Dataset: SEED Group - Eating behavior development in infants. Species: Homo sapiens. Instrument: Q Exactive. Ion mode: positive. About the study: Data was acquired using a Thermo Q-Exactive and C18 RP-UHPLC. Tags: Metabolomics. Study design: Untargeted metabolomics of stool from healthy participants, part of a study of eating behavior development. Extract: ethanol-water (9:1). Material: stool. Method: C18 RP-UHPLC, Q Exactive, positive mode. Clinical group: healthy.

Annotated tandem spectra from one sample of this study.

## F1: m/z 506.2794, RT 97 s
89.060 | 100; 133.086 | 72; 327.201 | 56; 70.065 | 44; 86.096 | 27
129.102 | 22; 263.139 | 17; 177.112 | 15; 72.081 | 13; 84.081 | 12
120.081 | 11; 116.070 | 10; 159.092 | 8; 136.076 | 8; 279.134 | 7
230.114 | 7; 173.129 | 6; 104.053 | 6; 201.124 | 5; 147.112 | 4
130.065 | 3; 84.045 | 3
The ion is C20H44NO13+. Class: Organooxygen compounds.
Fragment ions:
- 89.060: C4H9O2+
- 133.086: C6H13O3+
- 177.112: C8H17O4+
- 327.201: C14H31O8+

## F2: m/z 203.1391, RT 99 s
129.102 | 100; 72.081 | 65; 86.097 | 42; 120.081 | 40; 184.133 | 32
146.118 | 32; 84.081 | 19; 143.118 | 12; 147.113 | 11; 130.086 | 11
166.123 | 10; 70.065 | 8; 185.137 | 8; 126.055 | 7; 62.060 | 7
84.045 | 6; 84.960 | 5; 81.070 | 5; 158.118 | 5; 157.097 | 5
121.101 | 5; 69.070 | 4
C9H19N2O3+; most likely C9H18N2O3 as [M+H]+. No structure assigned. Class: Carboxylic acids and derivatives.
Fragment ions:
- 62.060: C2H8NO+
- 69.070: C5H9+
- 70.065: C4H8N+
- 72.081: C4H10N+
- 81.070: C6H9+
- 84.045: C4H6NO+
- 84.081: C5H10N+
- 86.097: C5H12N+
- 120.081: C8H10N+ (CH9NO3 lost)
- 126.055: C6H8NO2+ (C3H11NO lost)
- 129.102: C6H13N2O+ (C3H6O2 lost)
- 130.086: C6H12NO2+ (C3H7NO lost)
- 143.118: C7H15N2O+ (C2H4O2 lost)
- 146.118: C7H16NO2+ (C2H3NO lost)
- 147.113: C6H15N2O2+ (C3H4O lost)
- 157.097: C7H13N2O2+ (C2H6O lost)
- 158.118: C8H16NO2+ (CH3NO lost)

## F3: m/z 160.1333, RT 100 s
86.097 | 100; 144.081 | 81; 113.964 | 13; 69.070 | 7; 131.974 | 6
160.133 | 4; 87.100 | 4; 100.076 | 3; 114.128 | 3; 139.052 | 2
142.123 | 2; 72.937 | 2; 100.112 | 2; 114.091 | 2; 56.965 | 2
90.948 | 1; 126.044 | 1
The ion is C8H18NO2+.
Fragment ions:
- 69.070: C5H9+ (C3H9NO2 lost)
- 86.097: C5H12N+ (C3H6O2 lost)
- 160.133: C8H18NO2+ precursor

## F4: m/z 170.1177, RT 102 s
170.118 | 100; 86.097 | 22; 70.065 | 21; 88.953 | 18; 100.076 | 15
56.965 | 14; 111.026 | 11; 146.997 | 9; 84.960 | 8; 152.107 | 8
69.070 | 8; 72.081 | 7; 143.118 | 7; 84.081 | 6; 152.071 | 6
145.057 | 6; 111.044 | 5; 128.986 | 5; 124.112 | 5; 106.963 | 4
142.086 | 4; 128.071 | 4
The ion is C9H16NO2+.
Fragment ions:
- 69.070: C5H9+
- 70.065: C4H8N+
- 72.081: C4H10N+ (C5H6O2 lost)
- 84.081: C5H10N+ (C4H6O2 lost)
- 86.097: C5H12N+ (C4H4O2 lost)
- 100.076: C5H10NO+ (C4H6O lost)
- 111.044: C6H7O2+ (C3H9N lost)
- 124.112: C8H14N+ (CH2O2 lost)
- 128.071: C6H10NO2+ (C3H6 lost)
- 142.086: C7H12NO2+ (C2H4 lost)
- 152.107: C9H14NO+ (H2O lost)
- 170.118: C9H16NO2+ precursor

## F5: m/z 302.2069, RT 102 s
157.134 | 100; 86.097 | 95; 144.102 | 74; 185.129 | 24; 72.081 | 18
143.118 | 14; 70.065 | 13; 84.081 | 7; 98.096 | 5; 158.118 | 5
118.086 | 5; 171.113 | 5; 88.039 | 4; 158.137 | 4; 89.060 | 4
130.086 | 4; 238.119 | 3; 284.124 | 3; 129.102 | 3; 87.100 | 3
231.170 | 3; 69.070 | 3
C14H28N3O4+; most likely C14H27N3O4 as [M+H]+. No structure assigned.
Possible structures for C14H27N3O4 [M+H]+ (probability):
- Ala-Ile-Val, CCC(C)C(NC(=O)C(C)N)C(=O)NC(C(=O)O)C(C)C 10%
- Ala-Leu-Val, CC(C)CC(NC(=O)C(C)N)C(=O)NC(C(=O)O)C(C)C 5%
- not listed 85%
Fragment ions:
- 70.065: C4H8N+
- 72.081: C4H10N+
- 84.081: C5H10N+
- 86.097: C5H12N+
- 88.039: C3H6NO2+
- 98.096: C6H12N+
- 118.086: C5H12NO2+
- 143.118: C7H15N2O+
- 144.102: C7H14NO2+
- 157.134: C8H17N2O+
- 158.118: C8H16NO2+
- 171.113: C8H15N2O2+
- 185.129: C9H17N2O2+

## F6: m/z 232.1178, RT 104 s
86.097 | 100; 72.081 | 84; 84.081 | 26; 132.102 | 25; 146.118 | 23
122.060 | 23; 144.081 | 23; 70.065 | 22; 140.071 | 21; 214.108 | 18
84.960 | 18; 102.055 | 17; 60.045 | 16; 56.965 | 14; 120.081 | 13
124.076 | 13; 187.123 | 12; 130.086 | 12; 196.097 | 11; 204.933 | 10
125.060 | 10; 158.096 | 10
C10H18NO5+; most likely C10H17NO5 as [M+H]+. No structure assigned. Class: Carboxylic acids and derivatives.
Possible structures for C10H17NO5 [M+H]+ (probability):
- 2-(2-carboxypropanoylamino)-3-methylpentanoic acid, CCC(C)C(NC(=O)C(C)C(=O)O)C(=O)O 5%
- 2-(3-carboxypropanoylamino)-3-methylpentanoic acid, CCC(C)C(NC(=O)CCC(=O)O)C(=O)O 4%
- CC(C)CC(=O)NC(CCC(=O)O)C(=O)O 3%
- not listed 88%
Fragment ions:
- 60.045: C2H6NO+
- 70.065: C4H8N+
- 72.081: C4H10N+
- 84.081: C5H10N+
- 86.097: C5H12N+
- 102.055: C4H8NO2+
- 120.081: C8H10N+
- 122.060: C7H8NO+
- 124.076: C7H10NO+
- 125.060: C7H9O2+
- 130.086: C6H12NO2+
- 132.102: C6H14NO2+
- 140.071: C7H10NO2+ (C3H8O3 lost)
- 146.118: C7H16NO2+ (C3H2O3 lost)
- 196.097: C10H14NO3+ (2 H2O lost)
- 214.108: C10H16NO4+ (H2O lost)

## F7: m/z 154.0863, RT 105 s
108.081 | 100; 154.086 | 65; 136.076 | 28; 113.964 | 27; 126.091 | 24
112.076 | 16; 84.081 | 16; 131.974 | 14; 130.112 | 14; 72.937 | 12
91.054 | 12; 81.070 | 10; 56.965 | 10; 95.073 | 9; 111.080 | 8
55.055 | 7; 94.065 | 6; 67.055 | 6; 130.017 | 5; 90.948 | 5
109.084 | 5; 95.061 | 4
The ion is C8H12NO2+.
Fragment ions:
- 55.055: C4H7+ (C4H5NO2 lost)
- 67.055: C5H7+ (C3H5NO2 lost)
- 81.070: C6H9+ (C2H3NO2 lost)
- 84.081: C5H10N+ (C3H2O2 lost)
- 91.054: C7H7+ (CH5NO2 lost)
- 94.065: C6H8N+ (C2H4O2 lost)
- 108.081: C7H10N+ (CH2O2 lost)
- 111.080: C7H11O+ (HNCO lost)
- 112.076: C6H10NO+ (C2H2O lost)
- 126.091: C7H12NO+ (CO lost)
- 136.076: C8H10NO+ (H2O lost)
- 154.086: C8H12NO2+ precursor

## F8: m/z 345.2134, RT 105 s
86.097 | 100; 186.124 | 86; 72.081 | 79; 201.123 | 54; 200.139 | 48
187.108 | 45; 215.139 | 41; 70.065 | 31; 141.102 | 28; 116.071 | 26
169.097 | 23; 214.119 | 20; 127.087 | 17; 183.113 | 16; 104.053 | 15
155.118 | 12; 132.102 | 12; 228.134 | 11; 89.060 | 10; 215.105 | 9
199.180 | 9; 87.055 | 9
C15H29N4O5+; most likely C15H28N4O5 as [M+H]+. No structure assigned.
Fragment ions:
- 70.065: C4H8N+
- 72.081: C4H10N+
- 86.097: C5H12N+
- 87.055: C3H7N2O+
- 89.060: C4H9O2+
- 116.071: C5H10NO2+
- 127.087: C6H11N2O+
- 132.102: C6H14NO2+
- 141.102: C7H13N2O+
- 155.118: C8H15N2O+
- 169.097: C8H13N2O2+
- 183.113: C9H15N2O2+
- 186.124: C8H16N3O2+
- 187.108: C8H15N2O3+
- 199.180: C11H23N2O+
- 200.139: C9H18N3O2+
- 201.123: C9H17N2O3+
- 214.119: C9H16N3O3+
- 215.139: C10H19N2O3+
- 228.134: C10H18N3O3+

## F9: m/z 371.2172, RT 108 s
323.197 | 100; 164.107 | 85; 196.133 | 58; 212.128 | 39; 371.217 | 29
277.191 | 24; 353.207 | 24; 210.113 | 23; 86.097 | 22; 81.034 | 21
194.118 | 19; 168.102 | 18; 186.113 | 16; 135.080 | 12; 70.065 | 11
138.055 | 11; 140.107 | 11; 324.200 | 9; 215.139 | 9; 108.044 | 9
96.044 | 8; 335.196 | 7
Ion formula probably C18H31N2O6+.
Fragment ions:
- 70.065: C4H8N+
- 81.034: C5H5O+
- 86.097: C5H12N+
- 96.044: C5H6NO+
- 108.044: C6H6NO+
- 135.080: C9H11O+
- 138.055: C7H8NO2+
- 140.107: C8H14NO+
- 164.107: C10H14NO+
- 168.102: C9H14NO2+
- 186.113: C9H16NO3+
- 194.118: C11H16NO2+
- 196.133: C11H18NO2+
- 210.113: C11H16NO3+
- 212.128: C11H18NO3+
- 215.139: C10H19N2O3+
- 277.191: C16H25N2O2+ (C2H6O4 lost)
- 323.197: C17H27N2O4+ (CH4O2 lost)
- 335.196: C18H27N2O4+ (2 H2O lost)
- 353.207: C18H29N2O5+ (H2O lost)
- 371.217: C18H31N2O6+ precursor

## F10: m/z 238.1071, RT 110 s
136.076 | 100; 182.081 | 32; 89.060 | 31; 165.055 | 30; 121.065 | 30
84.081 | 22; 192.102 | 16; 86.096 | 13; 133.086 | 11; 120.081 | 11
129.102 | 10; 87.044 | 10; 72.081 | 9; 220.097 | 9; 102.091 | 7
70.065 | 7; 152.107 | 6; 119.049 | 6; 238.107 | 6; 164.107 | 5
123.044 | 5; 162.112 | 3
Level 3: C12H15NO4 | [M+H]+ | CCC(=O)NC(Cc1ccc(O)cc1)C(=O)O or isomer.
Fragment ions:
- 70.065: C4H8N+
- 72.081: C4H10N+
- 84.081: C5H10N+
- 86.096: C5H12N+
- 87.044: C4H7O2+
- 89.060: C4H9O2+
- 119.049: C8H7O+
- 120.081: C8H10N+
- 121.065: C8H9O+
- 123.044: C7H7O2+
- 133.086: C6H13O3+
- 136.076: C8H10NO+
- 165.055: C9H9O3+ (C3H7NO lost)
- 182.081: C9H12NO3+ (C3H4O lost)
- 192.102: C11H14NO2+ (CH2O2 lost)
- 220.097: C12H14NO3+ (H2O lost)
- 238.107: C12H16NO4+ precursor

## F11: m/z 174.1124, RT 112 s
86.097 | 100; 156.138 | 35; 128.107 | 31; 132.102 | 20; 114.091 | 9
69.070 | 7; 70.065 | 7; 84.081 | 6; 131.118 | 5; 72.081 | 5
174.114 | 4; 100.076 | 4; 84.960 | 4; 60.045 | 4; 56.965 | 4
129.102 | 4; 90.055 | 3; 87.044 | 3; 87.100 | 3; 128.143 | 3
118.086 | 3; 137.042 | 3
C8H16NO3+; most likely C8H15NO3 as [M+H]+. No structure assigned. Class: Carboxylic acids and derivatives.
Possible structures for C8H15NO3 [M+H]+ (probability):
- N-acetyl-l-leucine, CC(=O)NC(CC(C)C)C(=O)O 14%
- N-Acetyl-allo-isoleucine, CCC(C)C(NC(C)=O)C(=O)O 9%
- N-acetyl-d-norleucine, CCCCC(NC(C)=O)C(=O)O 8%
- not listed 69%
Fragment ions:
- 69.070: C5H9+
- 70.065: C4H8N+
- 72.081: C4H10N+
- 84.081: C5H10N+ (C3H6O3 lost)
- 86.097: C5H12N+ (C3H4O3 lost)
- 114.091: C6H12NO+ (C2H4O2 lost)
- 128.107: C7H14NO+ (CH2O2 lost)
- 132.102: C6H14NO2+ (C2H2O lost)
- 174.114: C8H16NO3+ precursor

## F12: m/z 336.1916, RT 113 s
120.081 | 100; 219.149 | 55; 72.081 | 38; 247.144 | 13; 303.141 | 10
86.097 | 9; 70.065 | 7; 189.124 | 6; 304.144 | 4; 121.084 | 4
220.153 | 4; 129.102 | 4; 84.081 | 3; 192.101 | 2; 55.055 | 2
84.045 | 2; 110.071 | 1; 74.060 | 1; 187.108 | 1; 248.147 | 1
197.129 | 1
C17H26N3O4+; most likely C17H25N3O4 as [M+H]+. No structure assigned.
Possible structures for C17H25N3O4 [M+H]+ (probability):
- Phe-Val-Ala, CC(NC(=O)C(NC(=O)C(N)Cc1ccccc1)C(C)C)C(=O)O 45%
- Phe-Ala-Val, CC(NC(=O)C(N)Cc1ccccc1)C(=O)NC(C(=O)O)C(C)C 8%
- not listed 47%
Fragment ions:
- 70.065: C4H8N+
- 72.081: C4H10N+
- 86.097: C5H12N+
- 120.081: C8H10N+
- 189.124: C8H17N2O3+
- 219.149: C13H19N2O+
- 247.144: C14H19N2O2+ (C3H7NO2 lost)
